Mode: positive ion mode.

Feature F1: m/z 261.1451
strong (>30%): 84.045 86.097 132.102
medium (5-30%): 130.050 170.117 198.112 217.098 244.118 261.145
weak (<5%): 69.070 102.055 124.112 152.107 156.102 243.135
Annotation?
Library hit: gamma-Glutamylleucine; C11H20N2O5; [M+H]+; CC(C)CC(N=C(O)CCC(N)C(=O)O)C(=O)O. Regioisomers cannot be ruled out by MS2. (Organic acids and derivatives > Carboxylic acids and derivatives). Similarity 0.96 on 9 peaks. Elutes at 148 s.
Peak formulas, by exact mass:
261.145: precursor
244.118: C11H18NO5+
243.135: C11H19N2O4+
198.112: C10H16NO3+
170.117: C9H16NO2+
152.107: C9H14NO+
132.102: C6H14NO2+
130.050: C5H8NO3+
102.055: C4H8NO2+
86.097: C5H12N+
84.045: C4H6NO+

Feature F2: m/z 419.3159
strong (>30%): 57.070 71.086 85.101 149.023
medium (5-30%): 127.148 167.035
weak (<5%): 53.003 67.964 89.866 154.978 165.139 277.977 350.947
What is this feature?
The ion is C26H43O4+. Likely class: Benzene and substituted derivatives. Elutes at 148 s.
Peak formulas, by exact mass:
167.035: C8H7O4+
149.023: C8H5O3+
127.148: C9H19+
85.101: C6H13+
71.086: C5H11+
57.070: C4H9+

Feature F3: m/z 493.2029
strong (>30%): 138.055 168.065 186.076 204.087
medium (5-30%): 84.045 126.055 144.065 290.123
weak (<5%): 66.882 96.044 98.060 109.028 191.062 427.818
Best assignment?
C20H33N2O12+; most likely C20H32N2O12 as [M+H]+. No structure assigned. Likely class: Organooxygen compounds. Elutes at 154 s.
Peak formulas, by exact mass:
290.123: C12H20NO7+
204.087: C8H14NO5+
186.076: C8H12NO4+
168.065: C8H10NO3+
144.065: C6H10NO3+
138.055: C7H8NO2+
126.055: C6H8NO2+
98.060: C5H8NO+
96.044: C5H6NO+
84.045: C4H6NO+

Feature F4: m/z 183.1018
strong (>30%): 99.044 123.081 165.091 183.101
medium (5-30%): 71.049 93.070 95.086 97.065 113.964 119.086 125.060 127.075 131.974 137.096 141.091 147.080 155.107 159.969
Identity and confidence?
The ion is C10H15O3+. May be an in-source fragment. Elutes at 173 s.
Peak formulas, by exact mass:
183.101: precursor
165.091: C10H13O2+
155.107: C9H15O2+
147.080: C10H11O+
141.091: C8H13O2+
127.075: C7H11O2+
125.060: C7H9O2+
119.086: C9H11+
99.044: C5H7O2+
97.065: C6H9O+
95.086: C7H11+
93.070: C7H9+
71.049: C4H7O+

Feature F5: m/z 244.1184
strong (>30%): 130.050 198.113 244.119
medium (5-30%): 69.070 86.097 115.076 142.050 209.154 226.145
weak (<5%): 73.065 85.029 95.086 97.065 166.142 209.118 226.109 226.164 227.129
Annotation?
The ion is C11H18NO5+. Likely class: Carboxylic acids and derivatives. Elutes at 144 s.
Peak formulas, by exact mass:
244.119: precursor
198.113: C10H16NO3+
142.050: C6H8NO3+
130.050: C5H8NO3+
115.076: C6H11O2+
97.065: C6H9O+
86.097: C5H12N+
85.029: C4H5O2+
73.065: C4H9O+
69.070: C5H9+

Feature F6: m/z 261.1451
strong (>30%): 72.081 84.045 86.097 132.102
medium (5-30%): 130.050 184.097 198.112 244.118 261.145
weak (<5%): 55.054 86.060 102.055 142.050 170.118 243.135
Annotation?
[M+H]+, C11H20N2O5, CC(C)CC(N=C(O)CCC(N)C(=O)O)C(=O)O, gamma-Glutamylleucine [level 2] Regioisomers cannot be ruled out by MS2. Class: Carboxylic acids and derivatives. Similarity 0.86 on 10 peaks. Elutes at 155 s.
Peak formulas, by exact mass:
261.145: precursor
244.118: C11H18NO5+
243.135: C11H19N2O4+
198.112: C10H16NO3+
170.118: C9H16NO2+
142.050: C6H8NO3+
132.102: C6H14NO2+
130.050: C5H8NO3+
102.055: C4H8NO2+
86.097: C5H12N+
86.060: C4H8NO+
84.045: C4H6NO+

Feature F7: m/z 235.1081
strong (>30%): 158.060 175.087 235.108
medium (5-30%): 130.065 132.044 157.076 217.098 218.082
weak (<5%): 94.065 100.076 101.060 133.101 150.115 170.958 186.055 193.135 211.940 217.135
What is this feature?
C12H15N2O3+; most likely C12H14N2O3 as [M+H]+. No structure assigned. Elutes at 159 s.
Ranked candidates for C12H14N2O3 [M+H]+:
COC(=O)C(N)CC1C(=O)Nc2ccccc21 (in silico) 15%
COC(=O)CC1c2ccccc2NC(=O)C1N 5%
COC(=O)C1CC2c3ccccc3NOC2N1 5%
COC(=O)C1CC2(O)c3ccccc3NC2N1 5%
none of these 70%
Peak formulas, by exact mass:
235.108: precursor
218.082: C12H12NO3+
217.098: C12H13N2O2+
175.087: C10H11N2O+
158.060: C10H8NO+
157.076: C10H9N2+
132.044: C8H6NO+
130.065: C9H8N+
100.076: C5H10NO+

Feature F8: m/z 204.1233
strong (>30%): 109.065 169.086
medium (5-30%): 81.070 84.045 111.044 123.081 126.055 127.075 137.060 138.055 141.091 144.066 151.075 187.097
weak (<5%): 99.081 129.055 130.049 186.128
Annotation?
The ion is C9H18NO4+. Likely class: Lactones. Elutes at 137 s.
Peak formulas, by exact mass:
187.097: C9H15O4+
169.086: C9H13O3+
151.075: C9H11O2+
141.091: C8H13O2+
137.060: C8H9O2+
127.075: C7H11O2+
111.044: C6H7O2+
109.065: C7H9O+
81.070: C6H9+

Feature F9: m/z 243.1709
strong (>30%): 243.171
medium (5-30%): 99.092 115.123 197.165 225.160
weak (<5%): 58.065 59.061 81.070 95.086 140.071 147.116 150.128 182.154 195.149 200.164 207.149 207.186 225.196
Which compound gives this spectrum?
C12H23N2O3+; most likely C12H22N2O3 as [M+H]+. No structure assigned. Elutes at 135 s.
Peak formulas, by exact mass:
243.171: precursor
225.160: C12H21N2O2+
207.149: C12H19N2O+
200.164: C11H22NO2+
197.165: C11H21N2O+
195.149: C11H19N2O+
182.154: C11H20NO+
150.128: C10H16N+
147.116: C11H15+
140.071: C7H10NO2+
115.123: C6H15N2+
99.092: C5H11N2+
95.086: C7H11+
81.070: C6H9+
59.061: C2H7N2+
58.065: C3H8N+

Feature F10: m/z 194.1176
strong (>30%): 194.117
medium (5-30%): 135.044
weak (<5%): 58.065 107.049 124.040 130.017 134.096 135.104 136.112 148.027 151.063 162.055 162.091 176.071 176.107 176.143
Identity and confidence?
C11H16NO2+; most likely C11H15NO2 as [M+H]+. No structure assigned. Elutes at 152 s.
Ranked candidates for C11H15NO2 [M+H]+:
2-phenyl-2-(propylamino)acetic acid, CCCNC(C(=O)O)c1ccccc1 19%
none of these 81%
Peak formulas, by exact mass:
194.117: precursor
176.107: C11H14NO+
162.091: C10H12NO+
151.063: C8H9NO2+•
136.112: C9H14N+
135.044: C8H7O2+
134.096: C9H12N+
124.040: C6H6NO2+
107.049: C7H7O+
58.065: C3H8N+

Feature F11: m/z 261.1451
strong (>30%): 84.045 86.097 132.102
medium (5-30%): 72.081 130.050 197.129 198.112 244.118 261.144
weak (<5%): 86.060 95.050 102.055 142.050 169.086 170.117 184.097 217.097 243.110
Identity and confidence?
C11H20N2O5, seen as [M+H]+. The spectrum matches gamma-Glutamylleucine, CC(C)CC(N=C(O)CCC(N)C(=O)O)C(=O)O (MSI level 2). Regioisomers cannot be ruled out by MS2. Class: Organic acids and derivatives > Carboxylic acids and derivatives. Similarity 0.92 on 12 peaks. Elutes at 161 s.
Peak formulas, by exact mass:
261.144: precursor
244.118: C11H18NO5+
198.112: C10H16NO3+
170.117: C9H16NO2+
169.086: C9H13O3+
142.050: C6H8NO3+
132.102: C6H14NO2+
130.050: C5H8NO3+
102.055: C4H8NO2+
86.097: C5H12N+
86.060: C4H8NO+
84.045: C4H6NO+

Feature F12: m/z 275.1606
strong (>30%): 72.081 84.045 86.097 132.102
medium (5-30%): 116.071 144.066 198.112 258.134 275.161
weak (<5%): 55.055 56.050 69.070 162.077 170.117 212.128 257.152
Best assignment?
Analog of gamma-Glutamylleucine (CC(C)CC(N=C(O)CCC(N)C(=O)O)C(=O)O); mass difference +14.0157, +CH2. Likely C12H22N2O5, observed as [M+H]+. Reads as one more CH2 (methylated form or homolog). The scaffold is a hypothesis. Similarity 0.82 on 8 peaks. Elutes at 173 s.
Peak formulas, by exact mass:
275.161: precursor
258.134: C12H20NO5+
212.128: C11H18NO3+
198.112: C10H16NO3+
170.117: C9H16NO2+
144.066: C6H10NO3+
132.102: C6H14NO2+
116.071: C5H10NO2+
86.097: C5H12N+
84.045: C4H6NO+
56.050: C3H6N+

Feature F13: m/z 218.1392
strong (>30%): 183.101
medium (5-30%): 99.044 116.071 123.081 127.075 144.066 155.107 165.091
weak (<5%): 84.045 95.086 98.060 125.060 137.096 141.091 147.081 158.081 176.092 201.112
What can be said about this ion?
The ion is C10H20NO4+. Elutes at 174 s.
Peak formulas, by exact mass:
183.101: C10H15O3+
165.091: C10H13O2+
155.107: C9H15O2+
141.091: C8H13O2+
127.075: C7H11O2+
99.044: C5H7O2+

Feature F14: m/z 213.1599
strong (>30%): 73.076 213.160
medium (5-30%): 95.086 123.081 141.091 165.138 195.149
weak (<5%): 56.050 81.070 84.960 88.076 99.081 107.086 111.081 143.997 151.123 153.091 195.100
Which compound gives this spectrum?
The ion is C11H21N2O2+. Elutes at 154 s.
Peak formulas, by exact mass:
213.160: precursor
195.149: C11H19N2O+
165.138: C10H17N2+
151.123: C9H15N2+
141.091: C8H13O2+
95.086: C7H11+
88.076: C4H10NO+
81.070: C6H9+
73.076: C3H9N2+

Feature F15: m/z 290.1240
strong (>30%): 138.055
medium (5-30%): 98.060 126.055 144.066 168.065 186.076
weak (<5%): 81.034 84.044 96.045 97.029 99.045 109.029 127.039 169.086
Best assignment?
The ion is C12H20NO7+. Likely class: Organooxygen compounds. Elutes at 158 s.
Peak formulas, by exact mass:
186.076: C8H12NO4+
168.065: C8H10NO3+
144.066: C6H10NO3+
138.055: C7H8NO2+
126.055: C6H8NO2+
98.060: C5H8NO+
96.045: C5H6NO+
84.044: C4H6NO+

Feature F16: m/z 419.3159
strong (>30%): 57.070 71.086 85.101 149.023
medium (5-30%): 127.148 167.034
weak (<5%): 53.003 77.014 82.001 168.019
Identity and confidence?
The ion is C26H43O4+. Likely class: Benzene and substituted derivatives. Elutes at 140 s.
Peak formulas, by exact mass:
167.034: C8H7O4+
149.023: C8H5O3+
127.148: C9H19+
85.101: C6H13+
71.086: C5H11+
57.070: C4H9+

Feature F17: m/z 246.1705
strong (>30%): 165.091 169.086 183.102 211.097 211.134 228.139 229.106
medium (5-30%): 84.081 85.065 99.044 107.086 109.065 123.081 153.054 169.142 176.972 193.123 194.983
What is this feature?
The ion is C12H24NO4+. Elutes at 174 s.
Peak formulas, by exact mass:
211.134: C12H19O3+
193.123: C12H17O2+
183.102: C10H15O3+
169.086: C9H13O3+
165.091: C10H13O2+
109.065: C7H9O+
107.086: C8H11+
99.044: C5H7O2+
85.065: C5H9O+
84.081: C5H10N+

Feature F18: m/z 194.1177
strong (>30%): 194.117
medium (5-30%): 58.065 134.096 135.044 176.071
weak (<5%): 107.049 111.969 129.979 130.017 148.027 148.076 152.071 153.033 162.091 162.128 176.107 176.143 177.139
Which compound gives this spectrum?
C11H16NO2+; most likely C11H15NO2 as [M+H]+. No structure assigned. Elutes at 169 s.
Peak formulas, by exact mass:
194.117: precursor
176.107: C11H14NO+
135.044: C8H7O2+
134.096: C9H12N+
107.049: C7H7O+
58.065: C3H8N+

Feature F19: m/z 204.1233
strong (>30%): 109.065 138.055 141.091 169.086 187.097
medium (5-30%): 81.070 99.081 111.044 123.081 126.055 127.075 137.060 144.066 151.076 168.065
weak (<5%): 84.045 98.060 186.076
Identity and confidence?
The ion is C9H18NO4+. Elutes at 144 s.
Peak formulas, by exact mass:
187.097: C9H15O4+
169.086: C9H13O3+
151.076: C9H11O2+
141.091: C8H13O2+
137.060: C8H9O2+
127.075: C7H11O2+
111.044: C6H7O2+
109.065: C7H9O+
99.081: C6H11O+
81.070: C6H9+

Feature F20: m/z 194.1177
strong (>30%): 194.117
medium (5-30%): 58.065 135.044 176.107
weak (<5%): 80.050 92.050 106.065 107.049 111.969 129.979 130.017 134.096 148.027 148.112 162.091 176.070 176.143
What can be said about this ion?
C11H16NO2+; most likely C11H15NO2 as [M+H]+. No structure assigned. Elutes at 139 s.
Peak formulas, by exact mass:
194.117: precursor
176.107: C11H14NO+
162.091: C10H12NO+
148.112: C10H14N+
135.044: C8H7O2+
134.096: C9H12N+
107.049: C7H7O+
92.050: C6H6N+
80.050: C5H6N+
58.065: C3H8N+

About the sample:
Listed for the study as a whole: environmental samples, Synechococcus
Instrument: Q Exactive
Study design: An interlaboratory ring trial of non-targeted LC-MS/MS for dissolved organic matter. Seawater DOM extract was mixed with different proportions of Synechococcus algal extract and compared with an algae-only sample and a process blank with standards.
Material: Synechococcus algae extract only
Method: positive mode, Q Exactive, MS2 DDA
Project: DOM LCMS Interlab Ring Trial - Lab 2
Repository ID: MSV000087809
